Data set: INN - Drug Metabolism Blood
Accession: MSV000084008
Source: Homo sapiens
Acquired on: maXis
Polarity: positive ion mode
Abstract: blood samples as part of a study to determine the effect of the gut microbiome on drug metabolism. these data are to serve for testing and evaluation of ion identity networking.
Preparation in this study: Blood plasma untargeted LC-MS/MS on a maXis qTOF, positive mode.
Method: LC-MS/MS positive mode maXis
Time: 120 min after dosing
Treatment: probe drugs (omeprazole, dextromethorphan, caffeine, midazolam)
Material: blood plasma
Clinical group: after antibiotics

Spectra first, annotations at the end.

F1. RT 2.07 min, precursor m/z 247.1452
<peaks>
'189.0754' '187'
'188.0712' '999' <C11H10NO2+ loss of C3H9N>
'146.0616' '235' <C9H8NO+>
'144.0814' '104' <C10H10N+>
'118.0654' '34'
'117.0558' '21'
</peaks>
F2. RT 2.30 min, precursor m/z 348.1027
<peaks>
'346.0852' '118'
'305.0375' '90'
'302.0156' '98'
'268.1039' '77'
'236.0987' '87'
'217.0537' '80' <C9H13O4S+>
'214.0554' '999' <C9H12NO3S+>
'212.0396' '136' <C9H10NO3S+>
'196.0414' '270'
'184.1004' '82'
'167.0938' '529'
'166.0849' '146'
'163.0742' '82'
'152.0724' '455' <C8H10NO2+>
'140.0589' '80'
'136.0778' '157'
'135.0575' '136'
'129.0559' '87' <C6H9O3+>
</peaks>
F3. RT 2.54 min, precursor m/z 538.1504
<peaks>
'538.1554' '208' <precursor>
'536.1709' '37'
'520.1414' '37' <C23H26N3O9S+ loss of H2O>
'393.0968' '38'
'391.0854' '81'
'390.0874' '999' <C15H20NO9S+>
'385.8241' '33'
'375.1171' '46'
'372.0802' '52' <C21H14N3O2S+>
'360.1361' '149'
'344.1371' '57'
'343.1252' '402'
'214.0535' '121' <C9H12NO3S+>
'179.0360' '91'
'168.1036' '32'
'168.0462' '37'
'167.0914' '64'
'166.0891' '201' <C6H16NO2S+>
</peaks>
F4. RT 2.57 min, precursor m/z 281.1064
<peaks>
'281.1071' '674' <precursor>
'279.1693' '61'
'266.9838' '47'
'265.9828' '264'
'238.0179' '68'
'224.0316' '146'
'223.0371' '277'
'222.0316' '999' <C11H9ClNO2+ loss of C3H9N>
'215.8345' '43'
'182.0185' '137'
'180.0216' '847' <C9H7ClNO+>
'178.0500' '67'
'167.0898' '41'
'152.0256' '49' <C8H7ClN+>
'149.0838' '47' <C6H14ClN2+>
'143.0743' '48'
'133.1150' '48'
'86.0957' '49' <C5H12N+>
</peaks>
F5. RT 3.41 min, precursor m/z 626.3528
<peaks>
'624.0316' '301'
'623.0328' '835'
'622.0267' '68'
'608.3557' '35'
'590.3397' '27'
'541.0119' '65'
'451.3299' '179' <C23H47O8+>
'450.3232' '387' <C26H44NO5+>
'434.3171' '31'
'433.3145' '250'
'432.3124' '999' <C26H42NO4+>
'415.3023' '142'
'414.3014' '403' <C26H40NO3+>
'402.3071' '49'
'340.2777' '57'
'339.2674' '139' <C24H35O+>
'321.2595' '36'
'252.1612' '35'
</peaks>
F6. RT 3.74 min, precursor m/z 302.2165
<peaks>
'286.1948' '209'
'286.1086' '71'
'285.1883' '734' <C16H29O2S+ loss of NH3>
'274.0365' '85'
'225.1876' '300' <C14H25O2+ loss of C2H7NS>
'219.1367' '73'
'217.0893' '76'
'207.1764' '799' <C14H23O+ loss of C2H9NOS>
'190.1664' '136'
'189.1643' '798' <C14H21+>
'166.1714' '73'
'165.1658' '999' <C12H21+>
'137.1369' '87'
'133.1017' '154' <C10H13+>
'121.0958' '73'
'97.0661' '144' <C6H9O+>
'95.0846' '209' <C7H11+>
'91.0532' '78' <C7H7+>
</peaks>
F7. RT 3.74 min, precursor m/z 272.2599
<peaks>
'272.2612' '999' <precursor>
'255.2504' '200'
'254.2482' '918' <C16H32NO+ loss of H2O>
'251.1769' '161'
'237.1507' '129'
'230.2513' '66'
'213.2468' '150'
'212.2407' '90'
'205.1208' '144'
'201.0502' '93'
'197.9621' '72'
'132.0115' '129'
</peaks>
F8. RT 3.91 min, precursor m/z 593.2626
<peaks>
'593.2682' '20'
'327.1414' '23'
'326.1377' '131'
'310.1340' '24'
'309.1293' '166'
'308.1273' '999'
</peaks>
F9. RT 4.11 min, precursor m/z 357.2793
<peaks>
'357.2832' '999' <precursor>
'338.2163' '77'
'261.1855' '59' <C17H25O2+ loss of C7H12>
'247.1732' '89'
'243.2111' '67' <C18H27+>
'229.1946' '110' <C17H25+>
'221.1559' '52' <C14H21O2+>
'215.1822' '65' <C16H23+>
'187.1495' '62' <C14H19+>
'181.1233' '61' <C11H17O2+>
'175.1480' '56' <C13H19+>
'161.1320' '46' <C12H17+>
'149.1336' '78' <C11H17+>
'145.1006' '69' <C11H13+>
'135.1186' '55' <C10H15+>
'133.1020' '55' <C10H13+>
'121.1027' '60' <C9H13+>
'81.0679' '46'
</peaks>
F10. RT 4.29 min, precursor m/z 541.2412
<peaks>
'541.2424' '999' <precursor>
'539.3628' '15'
'492.2568' '9'
'367.2135' '22'
'366.2130' '114'
'365.2099' '458' <C22H30NaO3+>
'347.1978' '53' <C22H28NaO2+>
'199.0213' '60' <C6H8NaO6+>
'95.0823' '11'
</peaks>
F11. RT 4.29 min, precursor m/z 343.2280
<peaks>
'343.2291' '999' <precursor>
'326.2175' '282'
'325.2153' '753' <C22H29O2+ loss of H2O>
'307.2084' '130' <C22H27O+ loss of 2 H2O>
'211.1147' '96'
'175.0756' '149' <C11H11O2+>
'161.0990' '103'
'161.0590' '177' <C10H9O2+>
'159.0461' '158' <C10H7O2+>
'151.0388' '568' <C8H7O3+>
'147.0797' '178' <C10H11O+>
'137.1348' '127'
'133.0629' '184'
'133.0293' '169' <C8H5O2+>
'123.1186' '166' <C9H15+>
'109.1014' '237' <C8H13+>
'107.0488' '129' <C7H7O+>
'95.0862' '356' <C7H11+>
</peaks>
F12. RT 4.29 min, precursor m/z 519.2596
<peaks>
'484.2395' '98'
'483.2365' '203' <C28H35O7+ loss of 2 H2O>
'447.2301' '116'
'344.2339' '267'
'343.2278' '999' <C22H31O3+>
'326.2174' '131'
'325.2193' '991' <C22H29O2+>
'307.2089' '111' <C22H27O+>
'297.2185' '103'
'247.1370' '130'
'215.1087' '105' <C14H15O2+>
'161.0603' '124' <C10H9O2+>
'159.0787' '113'
'151.0397' '523' <C8H7O3+>
'149.1349' '116'
'147.0755' '87'
'109.1017' '139' <C8H13+>
'95.0847' '111' <C7H11+>
</peaks>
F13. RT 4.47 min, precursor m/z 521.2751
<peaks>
'467.2495' '90'
'423.2290' '70'
'346.2483' '231'
'345.2455' '695' <C22H33O3+>
'328.2399' '279'
'327.2324' '603' <C22H31O2+>
'309.2330' '89'
'304.1584' '75'
'271.1730' '69'
'221.1196' '67' <C13H17O3+>
'215.1065' '75' <C14H15O2+>
'191.0706' '98' <C11H11O3+>
'175.0694' '107'
'152.0463' '133'
'151.0389' '999' <C8H7O3+>
'133.0276' '125' <C8H5O2+>
'107.0828' '70'
'83.0867' '104' <C6H11+>
</peaks>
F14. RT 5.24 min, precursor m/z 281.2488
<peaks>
'263.2393' '838' <C18H31O+ loss of H2O>
'247.2481' '341'
'246.2322' '416'
'245.2277' '999' <C18H29+ loss of 2 H2O>
'207.1793' '213'
'179.1428' '229' <C12H19O+>
'175.1471' '307'
'163.1456' '213'
'149.1331' '198' <C11H17+>
'147.1163' '484' <C11H15+>
'135.1207' '258'
'133.1017' '213' <C10H13+>
'125.1296' '187'
'123.1171' '284' <C9H15+>
'121.1042' '211'
'97.1001' '393' <C7H13+>
'83.0851' '448' <C6H11+>
'81.0678' '343'
</peaks>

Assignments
F1 (247.1452): The ion is C14H19N2O2+. Class: Carboxylic acids and derivatives.
F2 (348.1027): Likely formula C16H17N3O4S ([M+H]+, ion C16H18N3O4S+). Class: Benzimidazoles.
Structure candidates for C16H17N3O4S [M+H]+, most likely first: COc1c(CO)cnc(CS(=O)c2nc3ccc(O)cc3[nH]2)c1C (in silico): 12%; other: 88%
F3 (538.1504): [M+H]+ of C23H27N3O10S; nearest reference COc1ccc2[nH]c(S(=O)Cc3ncc(COC4OC(C(=O)O)C(O)C(O)C4O)c(OC)c3C)nc2c1, or a close isomer.
F4 (281.1064): The ion is C14H18ClN2O2+. (p = 0.91)
F5 (626.3528): Likely formula C32H51NO11 ([M+H]+, ion C32H52NO11+). Class: Steroids and steroid derivatives. (p = 0.98).
Structure candidates for C32H51NO11 [M+H]+, most likely first: Glycochenodeoxycholic acid 3-glucuronide, CC(CCC(=O)NCC(=O)O)C1CCC2C3C(O)CC4CC(OC5OC(C(=O)O)C(O)C(O)C5O)CCC4(C)C3CCC12C: 24%; CC(CCC(=O)NCC(=O)O)C1CCC2C3CCC4CC(OC5OC(C(=O)O)C(O)C(O)C5O)CCC4(C)C3CC(O)C12C (in silico): 5%; other: 71%
F6 (302.2165): The ion is C16H32NO2S+.
F7 (272.2599): The ion is C16H34NO2+.
Structure candidates for C16H33NO2 [M+H]+, most likely first: 3-dehydrohexadecasphinganine, CCCCCCCCCCCCCC(=O)C(N)CO: 17%; N-(3-hydroxytetradecan-2-yl)acetamide, CCCCCCCCCCCC(O)C(C)NC(C)=O: 4%; other: 79%
F8 (593.2626): The ion is C34H38N2NaO6+. (p = 0.96)
F9 (357.2793): The ion is C24H37O2+.
F10 (541.2412): Likely formula C28H38O9 ([M+Na]+, ion C28H38NaO9+).
F11 (343.2280): The ion is C22H31O3+. (p = 1.00)
F12 (519.2596): Likely formula C28H38O9 ([M+H]+, ion C28H39O9+). Another ion of the same compound would help confirm this. (p = 0.91)
F13 (521.2751): Likely formula C28H40O9 ([M+H]+, ion C28H41O9+). Another ion of the same compound would help confirm this. (p = 0.91)
F14 (281.2488): The ion is C18H33O2+. (p = 1.00)
